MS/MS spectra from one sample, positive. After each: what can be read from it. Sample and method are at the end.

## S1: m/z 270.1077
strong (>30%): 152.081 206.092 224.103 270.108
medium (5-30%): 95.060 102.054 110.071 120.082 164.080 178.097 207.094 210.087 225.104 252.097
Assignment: Composition C11H16N3O5+; not identified further. Likely class: Carboxylic acids and derivatives. Estimated probability 0.99. Retention time: 1.0 min.
Annotated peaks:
95.060 C5H7N2+ (C6H9NO5 lost)
102.054 C4H8NO2+ (C7H8N2O3 lost)
110.071 C5H8N3+ (C6H8O5 lost)
152.081 C7H10N3O+ (C4H6O4 lost)
178.097 C9H12N3O+ (C2H4O4 lost)
206.092 C10H12N3O2+ (CH2O2 + H2O lost)
210.087 C9H12N3O3+ (C2H4O2 lost)
224.103 C10H14N3O3+ (CH2O2 lost)
252.097 C11H14N3O4+ (H2O lost)
270.108 precursor

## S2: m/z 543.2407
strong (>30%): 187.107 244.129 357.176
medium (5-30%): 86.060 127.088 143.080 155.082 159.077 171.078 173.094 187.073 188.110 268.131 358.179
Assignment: Ion C22H35N6O10+, likely [M+H]+ of C22H34N6O10; structure open. Estimated probability 0.91. Retention time: 1.0 min.
Annotated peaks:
86.060 C4H8NO+
159.077 C6H11N2O3+
171.078 C10H9N3+•
187.073 C8H7N6+
187.107 C8H15N2O3+
244.129 C10H18N3O4+

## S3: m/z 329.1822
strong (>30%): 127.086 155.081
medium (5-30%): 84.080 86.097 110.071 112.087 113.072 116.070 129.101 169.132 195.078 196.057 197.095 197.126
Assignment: Ion C14H25N4O5+, likely [M+H]+ of C14H24N4O5; structure open. Estimated probability 0.94. Retention time: 1.0 min.
Annotated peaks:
84.080 C5H10N+
86.097 C5H12N+
110.071 C5H8N3+
112.087 C5H10N3+
116.070 C5H10NO2+
127.086 C6H11N2O+
129.101 C6H13N2O+
155.081 C7H11N2O2+ (C7H14N2O3 lost)
169.132 C9H17N2O+ (C5H8N2O4 lost)
Candidates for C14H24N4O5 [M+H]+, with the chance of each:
CC(C)C(NC(=O)C1CCCN1C(=O)CN)C(=O)NCC(=O)O (in silico) (0.13)
other (0.87)

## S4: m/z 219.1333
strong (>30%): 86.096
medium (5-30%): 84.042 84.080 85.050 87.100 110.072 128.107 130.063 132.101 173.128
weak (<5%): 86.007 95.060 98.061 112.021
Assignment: Ion C9H19N2O4+, likely [M+H]+ of C9H18N2O4; structure open. Estimated probability 0.94. Retention time: 1.1 min.
Annotated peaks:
84.080 C5H10N+ (C4H9NO4 lost)
86.096 C5H12N+ (C4H7NO4 lost)
95.060 C5H7N2+ (C4H12O4 lost)
98.061 C5H8NO+ (C4H11NO3 lost)
128.107 C7H14NO+ (C2H5NO3 lost)
132.101 C6H14NO2+ (C3H5NO2 lost)
173.128 C8H17N2O2+ (CH2O2 lost)
Candidates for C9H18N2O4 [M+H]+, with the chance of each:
Serylleucine, CC(C)CC(NC(=O)C(N)CO)C(=O)O (0.30)
Ser-Ile, CCC(C)C(NC(=O)C(N)CO)C(=O)O (0.06)
other (0.64)

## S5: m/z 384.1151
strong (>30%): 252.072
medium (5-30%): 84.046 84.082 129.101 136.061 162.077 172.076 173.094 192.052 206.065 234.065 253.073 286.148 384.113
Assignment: Tentative: S-N6-succinyladenosine (C14H17N5O8, [M+H]+), O=C(O)CC(Nc1ncnc2c1ncn2C1OC(CO)C(O)C1O)C(=O)O, or a close isomer. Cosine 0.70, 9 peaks. Retention time: 1.9 min.
Annotated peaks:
136.061 C5H6N5+
162.077 C7H8N5+
192.052 C7H6N5O2+ (C7H12O6 lost)
206.065 C7H12NO6+ (C7H6N4O2 lost)
252.072 C9H10N5O4+ (C5H8O4 lost)
384.113 precursor

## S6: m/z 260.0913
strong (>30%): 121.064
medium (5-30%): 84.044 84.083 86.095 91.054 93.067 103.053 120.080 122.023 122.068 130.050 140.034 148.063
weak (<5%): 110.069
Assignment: Ion C14H14NO4+, likely [M+H]+ of C14H13NO4; structure open. Estimated probability 0.91. Retention time: 2.0 min.
Annotated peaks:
84.044 C4H6NO+ (C10H8O3 lost)
91.054 C7H7+ (C7H7NO4 lost)
103.053 C8H7+ (C6H7NO4 lost)
120.080 C8H10N+ (C6H4O4 lost)
121.064 C8H9O+ (C6H5NO3 lost)
122.023 C6H4NO2+ (C8H10O2 lost)
130.050 C5H8NO3+ (C9H6O lost)
140.034 C6H6NO3+ (C8H8O lost)

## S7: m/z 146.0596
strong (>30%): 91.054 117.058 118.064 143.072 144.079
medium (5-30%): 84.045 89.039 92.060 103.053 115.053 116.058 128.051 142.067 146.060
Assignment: Composition C9H8NO+; not identified further. Likely class: Indoles and derivatives. Estimated probability 1.00. Retention time: 2.1 min.
Annotated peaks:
89.039 C7H5+ (C2H3NO lost)
91.054 C7H7+ (C2HNO lost)
103.053 C8H7+ (HNCO lost)
117.058 C8H7N+•
118.064 C8H8N+ (CO lost)
146.060 precursor

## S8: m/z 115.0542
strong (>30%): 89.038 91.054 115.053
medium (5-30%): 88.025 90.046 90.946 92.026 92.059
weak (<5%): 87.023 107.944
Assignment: Tentative composition C9H7+. Estimated probability 0.55. Retention time: 2.1 min.
Annotated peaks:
89.038 C7H5+ (C2H2 lost)
90.046 C7H6+•
115.053 precursor

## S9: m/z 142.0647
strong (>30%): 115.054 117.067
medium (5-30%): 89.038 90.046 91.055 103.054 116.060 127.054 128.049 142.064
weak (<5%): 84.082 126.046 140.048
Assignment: Composition C10H8N+; not identified further. Estimated probability 0.99. Retention time: 2.2 min.
Annotated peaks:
89.038 C7H5+ (C3H3N lost)
103.054 C8H7+ (C2HN lost)
115.054 C9H7+ (HCN lost)
128.049 C9H6N+ (CH2 lost)
142.064 precursor

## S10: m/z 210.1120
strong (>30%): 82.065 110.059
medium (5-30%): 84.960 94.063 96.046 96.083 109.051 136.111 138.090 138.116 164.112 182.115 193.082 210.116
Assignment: Ion C11H16NO3+, likely [M+H]+ of C11H15NO3; structure open. Estimated probability 0.90. Retention time: 3.0 min.
Annotated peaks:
82.065 C5H8N+ (C6H8O3 lost)
110.059 C6H8NO+ (C5H8O2 lost)
136.111 C9H14N+ (C2H2O3 lost)
138.090 C8H12NO+ (C3H4O2 lost)
Candidates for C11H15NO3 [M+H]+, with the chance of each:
p-Lactophenetide, CCOc1ccc(NC(=O)C(C)O)cc1 (0.27)
other (0.73)

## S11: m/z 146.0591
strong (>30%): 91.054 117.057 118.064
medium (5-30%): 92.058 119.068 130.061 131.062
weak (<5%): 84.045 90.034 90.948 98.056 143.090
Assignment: Composition C9H8NO+; not identified further. Estimated probability 1.00. Retention time: 3.0 min.
Annotated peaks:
91.054 C7H7+ (C2HNO lost)
117.057 C8H7N+•
118.064 C8H8N+ (CO lost)

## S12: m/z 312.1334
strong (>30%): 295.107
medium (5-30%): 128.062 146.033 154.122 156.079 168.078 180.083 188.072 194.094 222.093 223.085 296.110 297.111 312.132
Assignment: Composition C17H18N3O3+; not identified further. Estimated probability 0.99. Retention time: 3.4 min.
Annotated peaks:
168.078 C9H12O3+•
194.094 C11H14O3+•
295.107 C17H15N2O3+ (NH3 lost)
312.132 precursor

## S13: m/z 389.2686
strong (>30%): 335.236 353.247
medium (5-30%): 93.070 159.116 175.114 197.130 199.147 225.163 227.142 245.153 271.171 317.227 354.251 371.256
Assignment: Composition C24H37O4+; not identified further. Likely class: Steroids and steroid derivatives. Estimated probability 1.00. Retention time: 4.4 min.
Annotated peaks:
93.070 C7H9+
159.116 C12H15+
199.147 C15H19+ (C9H18O4 lost)
225.163 C17H21+ (C7H16O4 lost)
227.142 C16H19O+ (C8H18O3 lost)
245.153 C16H21O2+ (C8H16O2 lost)
317.227 C24H29+ (H8O4 lost)
335.236 C24H31O+ (3 H2O lost)
353.247 C24H33O2+ (2 H2O lost)

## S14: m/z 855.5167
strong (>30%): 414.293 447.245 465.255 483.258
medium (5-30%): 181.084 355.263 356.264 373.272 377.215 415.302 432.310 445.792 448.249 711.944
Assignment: No confident match or formula. Retention time: 5.0 min.

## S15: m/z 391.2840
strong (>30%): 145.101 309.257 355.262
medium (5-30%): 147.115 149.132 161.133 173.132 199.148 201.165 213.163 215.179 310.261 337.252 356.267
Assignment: C24H38O4, seen as [M+H]+. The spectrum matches 12-Ketolithocholic acid, C12CCC3C(CC(=O)C4(C)C(C(C)CCC(=O)O)CCC34)C1(C)CCC(O)C2 (MSI level 2). Compound class: Lipids and lipid-like molecules / Steroids and steroid derivatives. Retention time: 5.5 min.
Annotated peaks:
145.101 C11H13+
149.132 C11H17+
161.133 C12H17+
173.132 C13H17+
199.148 C15H19+ (C9H20O4 lost)
213.163 C16H21+ (C8H18O4 lost)
215.179 C16H23+ (C8H16O4 lost)
309.257 C23H33+ (CH6O4 lost)
337.252 C24H33O+ (3 H2O lost)
355.262 C24H35O2+ (2 H2O lost)

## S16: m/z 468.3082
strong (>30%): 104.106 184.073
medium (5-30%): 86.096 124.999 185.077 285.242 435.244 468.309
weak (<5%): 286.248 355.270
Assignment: LPC 14:0, C22H46NO7P, [M+H]+; lysophosphatidylcholine by its class-specific fragments. Retention time: 5.5 min.
Annotated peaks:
86.096 C5H12N+
104.106 C5H14NO+
124.999 C2H6O4P+
184.073 C5H15NO4P+
285.242 C17H33O3+ (C5H14NO4P lost)
468.309 precursor

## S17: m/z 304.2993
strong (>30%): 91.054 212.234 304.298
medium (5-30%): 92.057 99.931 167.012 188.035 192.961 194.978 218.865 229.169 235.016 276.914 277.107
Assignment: Composition C21H38N+; not identified further. Likely class: Benzene and substituted derivatives. Estimated probability 0.99. Retention time: 5.6 min.
Annotated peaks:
91.054 C7H7+
304.298 precursor

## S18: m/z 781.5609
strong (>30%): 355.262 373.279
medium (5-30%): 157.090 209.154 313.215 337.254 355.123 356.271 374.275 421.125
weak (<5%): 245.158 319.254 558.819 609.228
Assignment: Composition C48H77O8+; not identified further. Likely class: Steroids and steroid derivatives. Estimated probability 0.99. Retention time: 5.7 min.
Annotated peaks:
313.215 C21H29O2+
355.262 C24H35O2+
356.271 C24H36O2+•

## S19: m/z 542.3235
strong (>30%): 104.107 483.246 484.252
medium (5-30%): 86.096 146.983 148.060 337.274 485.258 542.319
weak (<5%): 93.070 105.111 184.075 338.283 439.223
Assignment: Ion C26H50NNaO7P+, likely [M+Na]+ of C26H50NO7P; structure open. Estimated probability 0.98. Retention time: 6.0 min.
Annotated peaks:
86.096 C5H12N+
104.107 C5H14NO+
148.060 C5H10NO4+
337.274 C21H37O3+
483.246 C23H41NaO7P+ (C3H9N lost)
542.319 precursor

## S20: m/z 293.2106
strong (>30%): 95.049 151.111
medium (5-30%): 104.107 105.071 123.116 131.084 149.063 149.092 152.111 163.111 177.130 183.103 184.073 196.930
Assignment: Composition C18H29O3+; not identified further. Estimated probability 0.90. Retention time: 6.1 min.
Annotated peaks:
95.049 C6H7O+ (C12H22O2 lost)
123.116 C9H15+ (C9H14O3 lost)
151.111 C10H15O+ (C8H14O2 lost)
163.111 C11H15O+ (C7H14O2 lost)

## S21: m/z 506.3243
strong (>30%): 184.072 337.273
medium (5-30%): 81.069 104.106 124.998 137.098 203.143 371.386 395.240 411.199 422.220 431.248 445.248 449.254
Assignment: Lipid: LPC 17:2 (C25H48NO7P, [M+H]+). Retention time: 6.1 min.
Annotated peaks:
104.106 C5H14NO+
184.072 C5H15NO4P+
203.143 C14H19O+
337.273 C21H37O3+ (C4H12NO4P lost)

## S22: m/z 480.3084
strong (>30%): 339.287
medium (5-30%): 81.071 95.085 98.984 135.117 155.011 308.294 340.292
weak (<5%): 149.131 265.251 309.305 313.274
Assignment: [M+H]+ of LPE 18:1, C23H46NO7P (rule-based lipid annotation). Retention time: 6.3 min.
Annotated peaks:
95.085 C7H11+
98.984 H4O4P+
135.117 C10H15+
155.011 C3H8O5P+
308.294 C20H38NO+ (C3H9O6P lost)

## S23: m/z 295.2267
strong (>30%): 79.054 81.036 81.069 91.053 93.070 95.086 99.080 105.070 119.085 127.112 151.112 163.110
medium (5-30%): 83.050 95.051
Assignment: Composition C18H31O3+; not identified further. Estimated probability 0.99. Retention time: 6.5 min.
Annotated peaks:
79.054 C6H7+
81.069 C6H9+
91.053 C7H7+
93.070 C7H9+
99.080 C6H11O+ (C12H20O2 lost)
105.070 C8H9+ (C10H22O3 lost)
119.085 C9H11+ (C9H20O3 lost)
127.112 C8H15O+ (C10H16O2 lost)
151.112 C10H15O+ (C8H16O2 lost)

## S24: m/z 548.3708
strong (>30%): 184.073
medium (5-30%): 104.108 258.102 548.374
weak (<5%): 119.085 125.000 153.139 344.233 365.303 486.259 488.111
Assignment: Fragments are those of a lysophosphatidylcholine. Mass fits LPC 20:2, C28H54NO7P, as [M+H]+. Double-bond position and branching are not determined. Retention time: 6.5 min.
Annotated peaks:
184.073 C5H15NO4P+
365.303 C23H41O3+ (C5H14NO4P lost)
548.374 precursor

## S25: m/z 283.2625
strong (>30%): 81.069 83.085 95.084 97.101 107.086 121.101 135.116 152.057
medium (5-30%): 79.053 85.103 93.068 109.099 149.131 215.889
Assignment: Composition C18H35O2+; not identified further. Estimated probability 1.00. Retention time: 6.6 min.
Annotated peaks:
81.069 C6H9+
83.085 C6H11+
97.101 C7H13+ (C11H22O2 lost)
107.086 C8H11+ (C10H24O2 lost)
121.101 C9H13+ (C9H22O2 lost)
135.116 C10H15+ (C8H20O2 lost)

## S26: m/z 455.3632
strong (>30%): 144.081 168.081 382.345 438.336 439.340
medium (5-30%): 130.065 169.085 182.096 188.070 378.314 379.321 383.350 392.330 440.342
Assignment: Ion C29H47N2O2+, likely [M+H]+ of C29H46N2O2; structure open. Estimated probability 0.96. Retention time: 6.6 min.
Annotated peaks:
130.065 C9H8N+
144.081 C10H10N+
168.081 C12H10N+
182.096 C13H12N+
188.070 C11H10NO2+
378.314 C27H40N+ (C2H7NO2 lost)
382.345 C27H44N+ (C2H3NO2 lost)
392.330 C28H42N+ (CH5NO2 lost)
438.336 C29H44NO2+ (NH3 lost)
Candidates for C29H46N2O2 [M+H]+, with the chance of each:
CCCCCCCCCCCCCCCCCC1NC(C(=O)O)Cc2c1[nH]c1ccccc21 (in silico) (0.20)
other (0.80)

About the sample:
Mass spectrometer: maXis
Time: 72 h anaerobic incubation
Run type: medium control
Extract: methanol
Method: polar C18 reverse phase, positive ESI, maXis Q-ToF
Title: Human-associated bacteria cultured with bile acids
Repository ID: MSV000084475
